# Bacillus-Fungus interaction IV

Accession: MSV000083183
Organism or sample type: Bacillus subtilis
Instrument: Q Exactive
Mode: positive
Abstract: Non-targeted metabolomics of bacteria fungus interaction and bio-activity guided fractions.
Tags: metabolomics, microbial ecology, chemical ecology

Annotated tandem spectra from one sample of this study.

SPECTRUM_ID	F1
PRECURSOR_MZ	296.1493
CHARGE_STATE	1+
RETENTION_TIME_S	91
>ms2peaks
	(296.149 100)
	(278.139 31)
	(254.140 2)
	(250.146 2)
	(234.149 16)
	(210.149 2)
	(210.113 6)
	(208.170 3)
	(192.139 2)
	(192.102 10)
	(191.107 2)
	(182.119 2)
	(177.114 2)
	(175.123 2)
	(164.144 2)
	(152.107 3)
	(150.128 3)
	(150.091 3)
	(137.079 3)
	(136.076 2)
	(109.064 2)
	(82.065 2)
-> Likely formula C15H21NO5 ([M+H]+, ion C15H22NO5+).
Annotated peaks: m/z 296.149 C15H22NO5+ (precursor); m/z 278.139 C15H20NO4+ loss of H2O; m/z 254.140 C13H20NO4+ loss of C2H2O; m/z 234.149 C14H20NO2+ loss of CH2O3; m/z 210.149 C12H20NO2+ loss of C3H2O3; m/z 210.113 C11H16NO3+ loss of C4H6O2; m/z 208.170 C13H22NO+ loss of C2O4; m/z 192.139 C12H18NO+; m/z 192.102 C11H14NO2+; m/z 191.107 C12H15O2+; m/z 182.119 C10H16NO2+; m/z 164.144 C11H18N+; m/z 152.107 C9H14NO+; m/z 150.128 C10H16N+; m/z 150.091 C9H12NO+; m/z 136.076 C8H10NO+; m/z 109.064 C7H9O+; m/z 82.065 C5H8N+

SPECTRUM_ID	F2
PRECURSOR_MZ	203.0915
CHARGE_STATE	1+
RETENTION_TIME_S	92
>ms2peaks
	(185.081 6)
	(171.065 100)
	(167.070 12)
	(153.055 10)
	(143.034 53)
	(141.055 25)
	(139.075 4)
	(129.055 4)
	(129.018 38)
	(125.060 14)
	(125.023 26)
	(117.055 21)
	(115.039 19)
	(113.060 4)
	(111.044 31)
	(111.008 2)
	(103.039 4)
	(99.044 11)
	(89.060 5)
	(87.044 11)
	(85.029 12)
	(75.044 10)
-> Ion formula C9H15O5+; adduct and structure open.
Annotated peaks: m/z 185.081 C9H13O4+ loss of H2O; m/z 171.065 C8H11O4+ loss of CH4O; m/z 167.070 C9H11O3+ loss of 2 H2O; m/z 153.055 C8H9O3+ loss of CH6O2; m/z 143.034 C6H7O4+ loss of C3H8O; m/z 141.055 C7H9O3+ loss of C2H6O2; m/z 129.055 C6H9O3+ loss of C3H6O2; m/z 129.018 C5H5O4+ loss of C4H10O; m/z 125.060 C7H9O2+ loss of C2H6O3; m/z 125.023 C6H5O3+ loss of C3H10O2; m/z 117.055 C5H9O3+ loss of C4H6O2; m/z 115.039 C5H7O3+ loss of C4H8O2; m/z 111.044 C6H7O2+ loss of C3H8O3; m/z 99.044 C5H7O2+; m/z 89.060 C4H9O2+; m/z 87.044 C4H7O2+; m/z 85.029 C4H5O2+; m/z 75.044 C3H7O2+

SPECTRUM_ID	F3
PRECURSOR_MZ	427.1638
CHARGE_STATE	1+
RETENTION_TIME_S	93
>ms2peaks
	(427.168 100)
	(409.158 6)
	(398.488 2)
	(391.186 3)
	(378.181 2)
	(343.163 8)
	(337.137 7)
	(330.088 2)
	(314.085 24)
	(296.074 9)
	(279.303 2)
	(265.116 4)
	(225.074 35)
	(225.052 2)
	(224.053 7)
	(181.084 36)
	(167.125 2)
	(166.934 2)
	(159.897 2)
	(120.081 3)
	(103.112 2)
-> Not annotated.

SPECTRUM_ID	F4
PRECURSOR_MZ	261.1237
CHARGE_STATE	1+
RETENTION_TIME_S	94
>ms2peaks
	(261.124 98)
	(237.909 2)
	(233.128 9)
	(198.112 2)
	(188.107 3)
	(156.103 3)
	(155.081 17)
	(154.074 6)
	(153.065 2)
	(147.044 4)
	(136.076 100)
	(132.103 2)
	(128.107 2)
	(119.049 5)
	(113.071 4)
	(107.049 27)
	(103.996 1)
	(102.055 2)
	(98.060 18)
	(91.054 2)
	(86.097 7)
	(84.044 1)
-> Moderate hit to cyclo(tyrosyl-prolyl), O=C1NC(Cc2ccc(O)cc2)C(=O)N2CCCC12; C14H16N2O3 as [M+H]+. The formula is firmer than the structure. Class: Organic acids and derivatives > Carboxylic acids and derivatives.
Annotated peaks: m/z 261.124 C14H17N2O3+ (precursor); m/z 233.128 C13H17N2O2+ loss of CO; m/z 188.107 C12H14NO+ loss of C2H3NO2; m/z 155.081 C7H11N2O2+; m/z 147.044 C9H7O2+; m/z 136.076 C8H10NO+; m/z 119.049 C8H7O+; m/z 113.071 C5H9N2O+; m/z 107.049 C7H7O+; m/z 98.060 C5H8NO+

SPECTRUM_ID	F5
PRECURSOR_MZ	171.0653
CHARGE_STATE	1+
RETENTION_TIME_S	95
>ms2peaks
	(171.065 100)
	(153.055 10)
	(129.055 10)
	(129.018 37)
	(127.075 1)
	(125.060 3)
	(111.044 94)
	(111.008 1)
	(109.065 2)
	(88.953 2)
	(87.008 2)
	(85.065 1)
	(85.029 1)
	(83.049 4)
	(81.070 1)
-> Ion formula C8H11O4+; adduct and structure open.
Annotated peaks: m/z 171.065 C8H11O4+ (precursor); m/z 153.055 C8H9O3+ loss of H2O; m/z 129.055 C6H9O3+ loss of C2H2O; m/z 129.018 C5H5O4+ loss of C3H6; m/z 111.044 C6H7O2+ loss of C2H4O2; m/z 83.049 C5H7O+ loss of C3H4O3

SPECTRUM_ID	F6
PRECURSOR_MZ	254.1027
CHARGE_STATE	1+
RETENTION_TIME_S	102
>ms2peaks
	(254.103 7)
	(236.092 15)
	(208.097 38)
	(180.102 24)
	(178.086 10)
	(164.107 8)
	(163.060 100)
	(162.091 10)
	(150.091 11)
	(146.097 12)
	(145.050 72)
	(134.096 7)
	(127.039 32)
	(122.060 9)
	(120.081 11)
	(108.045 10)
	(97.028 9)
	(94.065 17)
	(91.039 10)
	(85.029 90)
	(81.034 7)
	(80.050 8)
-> Ion formula C12H16NO5+; adduct and structure open.
Annotated peaks: m/z 254.103 C12H16NO5+ (precursor); m/z 236.092 C12H14NO4+ loss of H2O; m/z 208.097 C11H14NO3+ loss of CH2O2; m/z 180.102 C10H14NO2+ loss of C2H2O3; m/z 178.086 C10H12NO2+ loss of C2H4O3; m/z 164.107 C10H14NO+ loss of C2H2O4; m/z 163.060 C6H11O5+ loss of C6H5N; m/z 162.091 C10H12NO+ loss of C2H4O4; m/z 150.091 C9H12NO+; m/z 146.097 C10H12N+; m/z 145.050 C6H9O4+; m/z 134.096 C9H12N+; m/z 127.039 C6H7O3+; m/z 122.060 C7H8NO+; m/z 120.081 C8H10N+; m/z 108.045 C6H6NO+; m/z 97.028 C5H5O2+; m/z 94.065 C6H8N+; m/z 91.039 C3H7O3+; m/z 85.029 C4H5O2+; m/z 81.034 C5H5O+; m/z 80.050 C5H6N+

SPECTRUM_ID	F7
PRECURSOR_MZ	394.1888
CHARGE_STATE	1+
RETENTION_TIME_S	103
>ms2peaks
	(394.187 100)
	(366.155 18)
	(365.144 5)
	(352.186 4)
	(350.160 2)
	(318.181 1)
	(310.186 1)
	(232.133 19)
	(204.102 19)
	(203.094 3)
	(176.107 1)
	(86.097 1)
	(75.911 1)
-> Unassigned.

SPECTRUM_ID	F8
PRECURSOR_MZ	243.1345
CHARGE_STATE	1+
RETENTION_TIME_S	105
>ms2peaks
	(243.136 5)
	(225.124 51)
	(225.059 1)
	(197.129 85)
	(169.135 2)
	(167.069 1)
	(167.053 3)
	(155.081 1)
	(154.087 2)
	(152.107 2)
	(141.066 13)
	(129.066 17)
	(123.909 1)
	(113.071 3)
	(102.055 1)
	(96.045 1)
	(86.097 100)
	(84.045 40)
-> Likely formula C11H18N2O4 ([M+H]+, ion C11H19N2O4+). Likely class: Carboxylic acids and derivatives.
Annotated peaks: m/z 243.136 C11H19N2O4+ (precursor); m/z 225.124 C11H17N2O3+ loss of H2O; m/z 197.129 C10H17N2O2+ loss of CH2O2; m/z 141.066 C6H9N2O2+; m/z 129.066 C5H9N2O2+; m/z 86.097 C5H12N+; m/z 84.045 C4H6NO+
Ranked candidates for C11H18N2O4 [M+H]+: 3-(5-butan-2-yl-3,6-dioxopiperazin-2-yl)propanoic acid, CCC(C)C1NC(=O)C(CCC(=O)O)NC1=O: 0.07; PyroglutamylIsoleucine, CCC(C)C(NC(=O)C1CCC(=O)N1)C(=O)O: 0.06; Pyroglutamylleucine, CC(C)CC(NC(=O)C1CCC(=O)N1)C(=O)O: 0.05; none of these: 0.82
